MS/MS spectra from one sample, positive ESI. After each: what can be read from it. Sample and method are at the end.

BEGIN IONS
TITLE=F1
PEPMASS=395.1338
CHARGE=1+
137.060 999 C8H9O2+
199.060 135 C9H11O5+
119.049 112 C8H7O+
138.063 86
241.071 65 C11H13O6+
91.055 60 C7H7+
167.034 51 C8H7O4+
181.050 49 C9H9O4+
155.034 22
149.024 20
END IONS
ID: Composition C19H23O9+; not identified further. Class: Phenols. Estimated probability 0.99. Retention time: 287 s.

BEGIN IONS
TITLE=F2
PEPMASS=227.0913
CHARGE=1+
121.065 999 C8H9O+
149.060 845 C9H9O2+ (C2H6O3 lost)
153.055 421 C8H9O3+ (C3H6O2 lost)
195.065 412 C10H11O4+ (CH4O lost)
105.046 359
95.051 309
103.055 300 C8H7+
135.044 266 C8H7O2+ (C3H8O3 lost)
107.049 219 C7H7O+
91.055 213 C7H7+
167.071 204 C9H11O3+ (C2H4O2 lost)
93.070 202 C7H9+
125.059 169 C7H9O2+
139.038 158 C7H7O3+ (C4H8O2 lost)
125.024 147 C6H5O3+
131.050 143 C9H7O+ (C2H8O4 lost)
123.005 134
109.029 130 C6H5O2+
177.053 126
79.056 123
95.012 108 C5H3O2+
149.023 99 C8H5O3+ (C3H10O2 lost)
END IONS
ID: Likely formula C11H14O5 ([M+H]+, ion C11H15O5+). Estimated probability 0.98. Retention time: 243 s.

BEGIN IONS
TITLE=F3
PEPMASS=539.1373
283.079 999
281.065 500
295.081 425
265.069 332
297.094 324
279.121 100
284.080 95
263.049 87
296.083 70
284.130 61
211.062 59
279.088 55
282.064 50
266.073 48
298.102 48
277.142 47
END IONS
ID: Unassigned. Retention time: 228 s.

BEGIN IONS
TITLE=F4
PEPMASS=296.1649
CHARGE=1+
135.081 999 C9H11O+
131.049 677 C9H7O+
105.070 369 C8H9+
103.055 282 C8H7+
136.083 74
120.059 59
79.055 55 C6H7+
132.053 52
81.072 46
133.065 37
135.117 34
93.070 32
106.073 31
END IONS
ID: Composition C19H22NO2+; not identified further. Class: Cinnamic acids and derivatives. Estimated probability 1.00. Retention time: 365 s.

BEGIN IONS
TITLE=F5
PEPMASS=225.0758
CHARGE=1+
139.039 999 C7H7O3+ (C4H6O2 lost)
95.050 216 C6H7O+
111.045 104 C6H7O2+
123.044 81 C7H7O2+
105.044 74
140.043 73
123.009 62
151.038 52
165.054 42 C9H9O3+ (C2H4O2 lost)
127.076 38
137.059 33
83.050 25
95.014 22
END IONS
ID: Composition C11H13O5+; not identified further. Estimated probability 1.00. Retention time: 230 s.
Ranked candidates for C11H14O6 [M+H-H2O]+: Elenolic acid, COC(=O)C1=COC(C)C(C=O)C1CC(=O)O, p=32%; COC(=O)C1=COC(O)C2C(C)OC(=O)CC12, p=3%; something else, p=65%

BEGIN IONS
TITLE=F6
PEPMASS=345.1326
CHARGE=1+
121.065 999 C8H9O+
165.056 234
122.070 123
343.115 78
103.055 52 C8H7+
151.039 48 C8H7O3+
137.061 47 C8H9O2+
345.129 44
145.048 35
105.046 35
END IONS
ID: Composition C19H21O6+; not identified further. Estimated probability 1.00. Retention time: 262 s.
Ranked candidates for C19H22O7 [M+H-H2O]+: C=CC1C(O)OC=C(C(=O)OC)C1CC(=O)OCCc1ccc(O)cc1, p=30%; COC(=O)C1=COC(C)C(C=O)C1CC(=O)OCCc1ccc(O)cc1, p=7%; COC(=O)CC1C(C(=O)OCCc2ccc(O)cc2)=COC(C)C1C=O, p=4%; something else, p=59%

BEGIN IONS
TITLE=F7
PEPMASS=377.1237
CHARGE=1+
137.060 999 C8H9O2+
121.065 417 C8H9O+
139.039 217 C7H7O3+
151.040 212 C8H7O3+
165.056 158
119.050 148 C8H7O+
138.064 79
91.056 74
225.069 70
95.053 65
193.049 58 C10H9O4+
181.049 57
137.026 56
123.046 52
149.023 47 C8H5O3+
135.044 43 C8H7O2+
122.068 41
180.065 39
375.137 37
167.036 37
166.050 35
226.074 33
END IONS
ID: Composition C19H21O8+; not identified further. Estimated probability 1.00. Retention time: 265 s.
Ranked candidates for C19H20O8 [M+H]+: CC=C1C(=O)OC=C(C(=O)OC)C1CC(=O)OCCc1ccc(O)c(O)c1, p=25%; something else, p=75%

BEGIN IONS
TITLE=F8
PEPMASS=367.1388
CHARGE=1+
137.060 999 C8H9O2+
213.076 143 C10H13O5+
119.050 102 C8H7O+
139.039 95 C7H7O3+
138.064 85
127.040 68 C6H7O3+
171.064 63
91.055 60 C7H7+
121.065 29
181.049 27
153.051 26
185.079 25
END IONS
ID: Composition C18H23O8+; not identified further. Estimated probability 1.00. Retention time: 276 s.

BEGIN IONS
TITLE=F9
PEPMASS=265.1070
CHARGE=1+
145.065 999 C10H9O+
173.060 638 C11H9O2+ (C3H8O3 lost)
190.062 588 C11H10O3+•
217.086 434 C13H13O3+ (CH4O2 lost)
155.061 260
115.055 257 C9H7+
156.058 252 C11H8O+•
117.071 251 C9H9+
191.067 104
146.065 100
205.086 99 C12H13O3+ (C2H4O2 lost)
161.059 78
202.060 77
157.064 68
218.087 61
128.063 59
203.066 56
174.065 55
175.035 49
160.052 44
147.081 42 C10H11O+
143.050 39
END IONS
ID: Composition C14H17O5+; not identified further. Estimated probability 0.97. Retention time: 277 s.
Ranked candidates: COC(=O)C=CC=Cc1cc(OC)c(O)c(OC)c1 as [M+H]+, p=6%; COc1cc(C2OCC3C(O)OCC23)cc(OC)c1O as [M+H-H2O]+, p=5%; something else, p=89%

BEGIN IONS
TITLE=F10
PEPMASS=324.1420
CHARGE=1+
123.117 999 C9H15+
155.031 897 C5H8NaO4+
277.141 575
115.039 463 C5H7O3+
81.070 328 C6H9+
279.120 108 C13H20NaO5+ (CH3NO lost)
95.085 102 C7H11+
124.120 70
278.142 69
101.023 65 C4H5O3+
324.143 52 C14H23NNaO6+ (precursor)
121.100 47
87.045 36
156.035 32
133.050 28
END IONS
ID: Likely formula C14H23NO6 ([M+Na]+, ion C14H23NNaO6+). Estimated probability 0.97. Retention time: 378 s.

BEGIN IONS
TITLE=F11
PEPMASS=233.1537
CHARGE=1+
145.101 999 C11H13+ (C4H8O2 lost)
131.086 817 C10H11+
105.070 812 C8H9+
119.086 620 C9H11+
133.101 479 C10H13+
149.097 392 C10H13O+ (C5H8O lost)
143.086 382 C11H11+ (C4H10O2 lost)
107.087 365
91.055 360 C7H7+
147.117 333 C11H15+ (C4H6O2 lost)
129.070 326 C10H9+
157.101 314 C12H13+ (C3H8O2 lost)
121.064 313 C8H9O+
130.078 299 C10H10+•
145.067 267
117.070 261 C9H9+
175.112 258 C12H15O+ (C3H6O lost)
142.078 256 C11H10+•
147.082 253
173.096 247 C12H13O+ (C3H8O lost)
173.132 235
135.084 226
END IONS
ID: Best ion formula, uncertain: C15H21O2+. This ion alone may not settle the call. Estimated probability 0.88. Retention time: 318 s.

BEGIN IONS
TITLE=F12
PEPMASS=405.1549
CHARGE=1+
241.071 999 C11H13O6+
226.048 285 C10H10O6+•
211.023 184 C9H7O6+
242.075 136
183.030 80 C8H7O5+
405.154 41 C21H25O8+ (precursor)
191.070 38
208.036 36
229.034 34
373.093 30
212.025 28
227.048 22
END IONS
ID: Likely formula C21H24O8 ([M+H]+, ion C21H25O8+). Estimated probability 0.98. Retention time: 385 s.
Ranked candidates for C21H24O8 [M+H]+: Citromitin, COc1ccc(C2CC(=O)c3c(OC)c(OC)c(OC)c(OC)c3O2)cc1OC, p=27%; COc1c(C)cc(C2CC(=O)c3c(OC)c(OC)c(OC)c(OC)c3O2)cc1O, p=5%; COc1ccc(C=CC(=O)c2c(O)c(OC)c(OC)c(OC)c2OC)cc1OC, p=5%; something else, p=63%

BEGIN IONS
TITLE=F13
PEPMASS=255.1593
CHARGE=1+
109.101 999 C8H13+
195.138 967 C12H19O2+ (C2H4O2 lost)
149.132 805 C11H17+
151.148 775 C11H19+
167.143 664 C11H19O+ (C3H4O3 lost)
139.076 570 C8H11O2+
137.096 554 C9H13O+
135.081 408 C9H11O+
111.081 404 C7H11O+
107.085 401 C8H11+
125.096 359 C8H13O+
153.092 216 C9H13O2+
191.142 212
133.101 207 C10H13+
95.086 199 C7H11+
121.102 183 C9H13+
135.117 176 C10H15+
123.118 138 C9H15+
150.136 127
123.082 124
173.132 119 C13H17+ (CH6O4 lost)
168.146 114
END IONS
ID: Composition C14H23O4+; not identified further. Estimated probability 1.00. Retention time: 332 s.

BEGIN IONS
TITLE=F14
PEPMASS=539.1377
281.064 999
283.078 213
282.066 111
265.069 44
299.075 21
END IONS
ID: Unknown. Retention time: 226 s.

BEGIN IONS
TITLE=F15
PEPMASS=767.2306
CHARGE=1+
395.111 999 C20H20NaO7+
396.113 212
380.088 145 C19H17NaO7+•
365.063 114 C18H14NaO7+
397.116 40
381.090 30
366.066 25
END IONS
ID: Composition C40H40NaO14+; not identified further. Estimated probability 1.00. Retention time: 363 s.

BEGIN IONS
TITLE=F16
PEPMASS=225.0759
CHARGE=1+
139.039 999 C7H7O3+ (C4H6O2 lost)
95.050 264 C6H7O+
165.055 143 C9H9O3+ (C2H4O2 lost)
140.043 78
123.045 75 C7H7O2+
105.046 74
151.038 65 C8H7O3+ (C3H6O2 lost)
123.008 60
127.076 54 C7H11O2+ (C4H2O3 lost)
111.043 54 C6H7O2+
137.059 41 C8H9O2+ (C3H4O3 lost)
109.030 29
95.015 27
END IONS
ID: Composition C11H13O5+; not identified further. Estimated probability 1.00. Retention time: 306 s.
Ranked candidates for C11H14O6 [M+H-H2O]+: Elenolic acid, COC(=O)C1=COC(C)C(C=O)C1CC(=O)O, p=26%; COC(=O)C1=COC(O)C2C(C)OC(=O)CC12, p=3%; something else, p=71%

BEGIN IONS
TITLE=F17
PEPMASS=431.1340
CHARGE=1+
401.087 999 C20H17O9+ (C2H6 lost)
431.134 352 C22H23O9+ (precursor)
402.090 226
165.091 167 C10H13O2+
416.110 120 C21H20O9+•
383.078 57 C20H15O8+ (C2H8O lost)
403.097 32
386.065 29
373.092 28
355.082 26
417.114 25
166.091 20
END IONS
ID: Likely formula C22H22O9 ([M+H]+, ion C22H23O9+). Estimated probability 0.97. Retention time: 334 s.
Ranked candidates for C22H22O9 [M+H]+: COc1ccc2c(c1OC)COc1c-2oc2c(OC)c(OC)c(OC)c(OC)c2c1=O, p=25%; COc1cc2c(cc1OC)-c1oc3c(OC)c(OC)c(OC)c(OC)c3c(=O)c1OC2, p=7%; something else, p=68%

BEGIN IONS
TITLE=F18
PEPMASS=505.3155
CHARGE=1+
281.174 999 C16H25O4+
147.116 819
207.138 550 C13H19O2+
171.117 379 C13H15+
282.180 227
105.071 214
161.132 214 C12H17+
93.070 205 C7H9+
119.086 200 C9H11+
189.128 198 C13H17O+
145.102 193 C11H13+
487.305 192 C29H43O6+ (H2O lost)
95.087 165 C7H11+
129.069 161
208.140 150
148.122 148
133.101 140 C10H13+
109.065 130 C7H9O+
107.085 123 C8H11+
488.309 119
95.050 108 C6H7O+
162.133 98
END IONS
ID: Composition C29H45O7+; not identified further. Estimated probability 0.96. Retention time: 449 s.

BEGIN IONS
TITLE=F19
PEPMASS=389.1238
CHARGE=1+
331.081 999 C17H15O7+ (C3H6O lost)
389.123 970 C20H21O8+ (precursor)
356.089 669 C19H16O7+•
313.071 380 C17H13O6+ (C3H8O2 lost)
374.099 282 C19H18O8+•
328.094 216 C18H16O6+•
332.085 190
341.066 186 C18H13O7+ (C2H8O lost)
359.077 181 C18H15O8+ (C2H6 lost)
357.093 138
373.092 119 C19H17O8+ (CH4 lost)
355.081 87 C19H15O7+ (CH6O lost)
314.075 79
327.086 62 C18H15O6+ (C2H6O2 lost)
285.076 61 C16H13O5+
299.092 52 C17H15O5+ (C3H6O3 lost)
343.079 50
310.083 42
360.081 42
375.103 42
329.095 39
297.075 37 C17H13O5+ (C3H8O3 lost)
END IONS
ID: C20H20O8, [M+H]+: Artemetin or an isomer (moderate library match). COc1ccc(-c2oc3cc(OC)c(OC)c(O)c3c(=O)c2OC)cc1OC. Retention time: 349 s.

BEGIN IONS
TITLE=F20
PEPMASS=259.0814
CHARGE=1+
167.034 999 C8H7O4+ (C3H8O3 lost)
149.023 908 C8H5O3+
199.060 392 C9H11O5+ (C2H4O2 lost)
95.050 390 C6H7O+
185.044 381 C8H9O5+ (C3H6O2 lost)
155.034 372 C7H7O4+
181.050 326 C9H9O4+ (C2H6O3 lost)
141.019 265 C6H5O4+
123.044 234 C7H7O2+
123.008 229
121.029 187 C7H5O2+
139.039 101 C7H7O3+
153.055 69 C8H9O3+
150.027 66
105.045 63
168.037 58
93.034 49 C6H5O+
155.070 47 C8H11O3+
209.045 47 C10H9O5+ (CH6O2 lost)
227.054 41
135.044 36
111.045 32
END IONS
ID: Composition C11H15O7+; not identified further. Estimated probability 1.00. Retention time: 226 s.

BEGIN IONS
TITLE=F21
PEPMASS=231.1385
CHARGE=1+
145.102 999 C11H13+ (C4H6O2 lost)
105.070 719 C8H9+
131.086 717 C10H11+
119.087 596 C9H11+
133.102 526 C10H13+ (C5H6O2 lost)
121.064 451 C8H9O+
143.085 445 C11H11+ (C4H8O2 lost)
107.087 372 C8H11+
173.097 349 C12H13O+ (C3H6O lost)
157.102 317 C12H13+ (C3H6O2 lost)
145.065 305 C10H9O+ (C5H10O lost)
135.082 279
91.055 273
129.069 256 C10H9+
159.080 238 C11H11O+ (C4H8O lost)
130.078 235 C10H10+•
142.077 231 C11H10+•
175.112 230 C12H15O+ (C3H4O lost)
123.081 223 C8H11O+
149.097 220 C10H13O+ (C5H6O lost)
117.070 217 C9H9+
128.062 214 C10H8+•
END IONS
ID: Composition C15H19O2+; not identified further. Estimated probability 1.00. Retention time: 317 s.
Ranked candidates for C15H20O3 [M+H-H2O]+: parthenolide, C=C1C(=O)OC2C1CCC(C)=CCCC1(C)OC21, p=20%; CC1=CC2CC34OC5OC5C3(O4)C(C)(C)C2CC1, p=4%; Arborescin, CC1=CCC23OC2(C)CCC2C(C)C(=O)OC2C13, p=4%; something else, p=72%

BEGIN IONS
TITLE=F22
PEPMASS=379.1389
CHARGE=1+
137.060 999 C8H9O2+
121.065 246 C8H9O+
139.039 128 C7H7O3+
119.049 109 C8H7O+
138.063 78
91.055 65 C7H7+
225.076 58 C11H13O5+
199.060 26
122.068 21
183.065 20
END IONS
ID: Likely formula C19H22O8 ([M+H]+, ion C19H23O8+). Class: Phenols. Estimated probability 0.91. Retention time: 307 s.
Ranked candidates for C19H22O8 [M+H]+: Oleuropein aglycone, CC=C1C(O)OC=C(C(=O)OC)C1CC(=O)OCCc1ccc(O)c(O)c1, p=30%; 2-(3,4-Dihydroxyphenylethyl)-6-epi-elenaiate, COC(=O)C1=COC(C)C(C=O)C1CC(=O)OCCc1ccc(O)c(O)c1, p=27%; CC=C(C=O)C(CC(=O)OCCc1ccc(O)c(O)c1)C(C=O)C(=O)OC, p=3%; something else, p=40%

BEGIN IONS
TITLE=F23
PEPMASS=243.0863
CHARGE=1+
139.039 999 C7H7O3+
125.023 520 C6H5O3+
95.050 208 C6H7O+
123.044 74 C7H7O2+
123.008 67
140.042 63
151.039 62 C8H7O3+ (C3H8O3 lost)
127.075 56 C7H11O2+
111.044 39
165.054 37
105.045 37
126.026 28
193.049 27
183.065 27
211.060 25
167.033 25
141.054 23
113.059 22
169.049 21
END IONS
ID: Likely formula C11H14O6 ([M+H]+, ion C11H15O6+). Estimated probability 0.98. Retention time: 234 s.
Ranked candidates for C11H14O6 [M+H]+: Elenolic acid, COC(=O)C1=COC(C)C(C=O)C1CC(=O)O, p=18%; COC(=O)C1=COC(O)C2C(C)OC(=O)CC12, p=10%; something else, p=72%

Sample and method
Source given for the study: food metagenome
Mass spectrometer: maXis
Food category: food_source_plant
Material: Olive_oil
Setting: liquid
Method: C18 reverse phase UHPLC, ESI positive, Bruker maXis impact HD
Extract: ethanol-water (9:1)
Study: GFOP - Food - Beverage - Data set 1
MassIVE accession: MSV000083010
